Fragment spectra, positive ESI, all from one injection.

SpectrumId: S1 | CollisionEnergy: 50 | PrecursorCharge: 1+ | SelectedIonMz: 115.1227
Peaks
picco 44.0495: 4 "C2H6N+ (loss of C4H9N)"
picco 55.0541: 20 "C4H7+ (loss of C2H8N2)"
picco 70.0651: 7 "C4H8N+ (loss of C2H7N)"
picco 72.0807: 100 "C4H10N+ (loss of C2H5N)"
picco 98.0969: 4
picco 115.1231: 9 "precursor"
//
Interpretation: Likely formula C6H14N2 ([M+H]+, ion C6H15N2+). It comes off at 10.9 min.
Chance of each structure for C6H14N2 [M+H]+: 2,4,5-trimethylimidazolidine, CC1NC(C)C(C)N1: 0.05; 2-methyl-1,3-diazepane, CC1NCCCCN1: 0.04; N'-ethenylbutane-1,4-diamine, C=CNCCCCN: 0.04; 2-(aziridin-1-yl)-2-methylpropan-1-amine, CC(C)(CN)N1CC1: 0.03; other: 0.84

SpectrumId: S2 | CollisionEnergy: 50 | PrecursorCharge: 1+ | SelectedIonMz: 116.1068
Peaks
picco 70.0651: 100 "C4H8N+ (loss of C2H6O)"
picco 72.0807: 52 "C4H10N+ (loss of C2H4O)"
picco 73.0843: 14
picco 75.9912: 6
picco 76.9447: 7
picco 98.0965: 17 "C6H12N+ (loss of H2O)"
picco 116.1068: 14 "precursor"
//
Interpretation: Ion formula C6H14NO+; adduct and structure open. It comes off at 10.9 min.

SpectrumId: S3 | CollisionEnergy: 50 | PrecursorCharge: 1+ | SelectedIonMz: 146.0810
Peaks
picco 58.0652: 11 "C3H8N+ (loss of C3H4O3)"
picco 72.0807: 100 "C4H10N+ (loss of C2H2O3)"
picco 75.0925: 4
picco 84.0809: 9 "C5H10N+ (loss of CH2O3)"
picco 100.0762: 4 "C5H10NO+ (loss of CH2O2)"
picco 112.1119: 21
picco 129.1388: 11
//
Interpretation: Likely formula C6H11NO3 ([M+H]+, ion C6H12NO3+). It comes off at 10.9 min.

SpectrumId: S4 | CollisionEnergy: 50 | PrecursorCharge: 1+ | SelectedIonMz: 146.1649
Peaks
picco 58.0651: 11 "C3H8N+ (loss of C4H12N2)"
picco 72.0807: 100 "C4H10N+ (piece *CCCCN)"
picco 77.0343: 4
picco 84.0806: 8
picco 108.0595: 4
picco 112.1120: 21
picco 129.1388: 8 "C7H17N2+ (loss of NH3)"
picco 146.1658: 10 "precursor"
//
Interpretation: Neutral formula C7H19N3 ([M+H]+); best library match spermidine, SMILES C(CCN)NCCCCN. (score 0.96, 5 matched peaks). It comes off at 10.9 min.

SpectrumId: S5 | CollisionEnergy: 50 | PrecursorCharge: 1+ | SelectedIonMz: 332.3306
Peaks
picco 58.0650: 37 "C3H8N+"
picco 91.0541: 100 "C7H7+"
picco 240.2683: 27 "C16H34N+ (loss of C7H8)"
picco 332.3307: 77 "precursor"
//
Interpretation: Ion formula C23H42N+; adduct and structure open. It comes off at 10.9 min.

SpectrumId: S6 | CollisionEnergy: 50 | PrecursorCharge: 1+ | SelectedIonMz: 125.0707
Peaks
picco 60.0511: 20
picco 66.0754: 18
picco 80.0496: 23 "C5H6N+ (loss of CH3NO)"
picco 82.0649: 18 "C5H8N+ (loss of HNCO)"
picco 107.0600: 100 "C6H7N2+ (loss of H2O)"
picco 108.0453: 19
picco 125.0713: 69 "precursor"
//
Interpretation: Likely formula C6H8N2O ([M+H]+, ion C6H9N2O+). It comes off at 10.9 min.
Chance of each structure for C6H8N2O [M+H]+: 2,4-diaminophenol, Nc1ccc(O)c(N)c1: 0.49; 2,6-diaminophenol, Nc1cccc(N)c1O: 0.03; 1,2,3,3a-tetrahydrocyclopenta[c]pyrazol-3-ol, OC1NNC2=CC=CC21: 0.03; other: 0.45

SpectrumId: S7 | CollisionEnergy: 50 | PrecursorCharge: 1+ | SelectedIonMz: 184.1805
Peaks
picco 72.0807: 100 "C4H10N+"
picco 75.9645: 22
picco 86.0964: 21 "C5H12N+ (loss of C5H10N2)"
picco 96.0808: 31 "C6H10N+ (loss of C4H12N2)"
picco 98.0964: 28 "C6H12N+ (loss of C4H10N2)"
picco 113.1077: 48 "C6H13N2+ (loss of C4H9N)"
//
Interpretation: Likely formula C10H21N3 ([M+H]+, ion C10H22N3+). It comes off at 10.9 min.
Chance of each structure for C10H21N3 [M+H]+: N'-(3,4,5,6-tetrahydro-2H-azepin-7-yl)butane-1,4-diamine, NCCCCNC1=NCCCCC1: 0.18; other: 0.82

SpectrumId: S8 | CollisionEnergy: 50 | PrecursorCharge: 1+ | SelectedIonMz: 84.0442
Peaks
picco 41.0385: 10 "C3H5+ (loss of HNCO)"
picco 42.0338: 12 "C2H4N+ (loss of C2H2O)"
picco 56.0494: 27 "C3H6N+ (loss of CO)"
picco 84.0443: 100 "precursor"
//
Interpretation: Ion formula C4H6NO+; adduct and structure open. Possibly formed in the source. It comes off at 10.9 min.

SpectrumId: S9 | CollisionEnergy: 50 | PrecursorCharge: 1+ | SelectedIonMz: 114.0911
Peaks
picco 43.0178: 6 "C2H3O+ (loss of C4H9N)"
picco 44.0494: 100 "C2H6N+ (loss of C4H6O)"
picco 58.0653: 7 "C3H8N+ (loss of C3H4O)"
picco 68.0495: 5 "C4H6N+ (loss of C2H6O)"
picco 70.0654: 5 "C4H8N+ (loss of C2H4O)"
picco 72.0807: 18 "C4H10N+ (loss of C2H2O)"
picco 86.0602: 7 "C4H8NO+ (loss of C2H4)"
picco 86.0714: 8
picco 94.9019: 3
picco 114.0911: 20 "precursor"
//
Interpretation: Ion formula C6H12NO+; adduct and structure open. It comes off at 10.9 min.

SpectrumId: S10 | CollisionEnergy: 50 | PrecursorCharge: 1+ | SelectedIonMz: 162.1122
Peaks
picco 60.0808: 29 "C3H10N+"
picco 85.0287: 29 "C4H5O2+ (loss of C3H11NO)"
picco 103.0395: 48 "C4H7O3+ (loss of C3H9N)"
picco 162.1125: 100 "precursor"
//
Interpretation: Ion formula C7H16NO3+; adduct and structure open. It comes off at 10.9 min.

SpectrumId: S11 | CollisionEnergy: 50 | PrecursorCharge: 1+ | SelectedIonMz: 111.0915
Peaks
picco 41.0388: 1
picco 42.0338: 1 "C2H4N+ (loss of C4H7N)"
picco 43.0542: 1 "C3H7+ (loss of C3H4N2)"
picco 63.8920: 1
picco 70.0651: 18 "C4H8N+ (loss of C2H3N)"
picco 102.1232: 1
picco 111.0916: 100 "precursor"
//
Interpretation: Ion formula C6H11N2+; adduct and structure open. It comes off at 10.9 min.

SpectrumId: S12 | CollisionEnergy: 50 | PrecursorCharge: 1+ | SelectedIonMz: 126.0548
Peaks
picco 68.0961: 12
picco 80.0496: 22 "C5H6N+ (loss of CH2O2)"
picco 89.0437: 11
picco 108.0443: 100 "C6H6NO+ (loss of H2O)"
picco 114.9657: 10
picco 126.0550: 42 "precursor"
//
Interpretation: Likely formula C6H7NO2 ([M+H]+, ion C6H8NO2+). It comes off at 10.9 min.

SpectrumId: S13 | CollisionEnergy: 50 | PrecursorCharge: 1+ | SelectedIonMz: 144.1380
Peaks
picco 72.0807: 100 "C4H10N+ (loss of C4H8O)"
picco 98.0602: 28
picco 126.0550: 26
//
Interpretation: Ion formula C8H18NO+; adduct and structure open. It comes off at 10.9 min.

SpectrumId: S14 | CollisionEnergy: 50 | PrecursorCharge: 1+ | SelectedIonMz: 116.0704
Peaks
picco 44.0495: 9 "C2H6N+ (loss of C3H4O2)"
picco 70.0652: 100 "C4H8N+ pyrrolinium (proline/pyrrolidine immonium)"
picco 72.0807: 62 "C4H10N+ (loss of CO2)"
picco 73.0841: 10
picco 98.0965: 19
picco 116.0710: 33 "precursor"
//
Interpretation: [M+H]+ of C5H9NO2: Proline, O=C(O)C1CCCN1. Class: Carboxylic acids and derivatives. It comes off at 10.9 min.
Chance of each structure for C5H9NO2 [M+H]+: Proline, O=C(O)C1CCCN1: 0.93; other: 0.07

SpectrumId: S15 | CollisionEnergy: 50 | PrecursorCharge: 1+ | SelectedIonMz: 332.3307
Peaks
picco 58.0650: 40 "C3H8N+"
picco 91.0541: 100 "C7H7+"
picco 240.2683: 28 "C16H34N+ (loss of C7H8)"
picco 332.3308: 62 "precursor"
//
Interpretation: Ion formula C23H42N+; adduct and structure open. Class: Benzene and substituted derivatives. It comes off at 11.0 min.

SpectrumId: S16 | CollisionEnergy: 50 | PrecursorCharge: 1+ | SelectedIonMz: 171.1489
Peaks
picco 46.0652: 100 "C2H8N+"
picco 55.0541: 37 "C4H7+"
picco 72.0445: 81 "C3H6NO+ (loss of C6H13N)"
picco 89.0709: 55 "C3H9N2O+ (loss of C6H10)"
picco 130.8294: 24
picco 171.1496: 68 "precursor"
//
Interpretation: Likely formula C9H18N2O ([M+H]+, ion C9H19N2O+). It comes off at 10.9 min.
Chance of each structure for C9H18N2O [M+H]+: 3-Cyclohexyl-1,1-dimethylurea, CN(C)C(=O)NC1CCCCC1: 0.31; other: 0.69

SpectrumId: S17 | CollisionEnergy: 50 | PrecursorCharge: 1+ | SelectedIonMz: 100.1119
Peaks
picco 55.0544: 24 "C4H7+ (loss of C2H7N)"
picco 83.0852: 8 "C6H11+ (loss of NH3)"
picco 100.1121: 100 "precursor"
//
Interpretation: Ion formula C6H14N+; adduct and structure open. It comes off at 10.9 min.

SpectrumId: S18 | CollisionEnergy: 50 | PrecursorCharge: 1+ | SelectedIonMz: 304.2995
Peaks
picco 58.0651: 37 "C3H8N+"
picco 91.0542: 100 "C7H7+"
picco 212.2363: 24 "C14H30N+ (loss of C7H8)"
picco 304.2993: 71 "precursor"
//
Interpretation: Benzododecinium, CCCCCCCCCCCC[N+](C)(C)Cc1ccccc1 or a close isomer (C21H38N, [M]+). It comes off at 10.9 min.
Chance of each structure for C21H38N [M]+: Benzododecinium, CCCCCCCCCCCC[N+](C)(C)Cc1ccccc1: 0.97; other: 0.03

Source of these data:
Species: Homo sapiens (uninfected)
Acquired on: Thermo Orbitrap Exploris 240
This injection: dose: 41 µM; time: 12 h; material: red blood cells; health: uninfected; chromatography: HILIC; Atlantis Premier BEH Z-HILIC (100 x 2.1mm, 1.7um)
Project: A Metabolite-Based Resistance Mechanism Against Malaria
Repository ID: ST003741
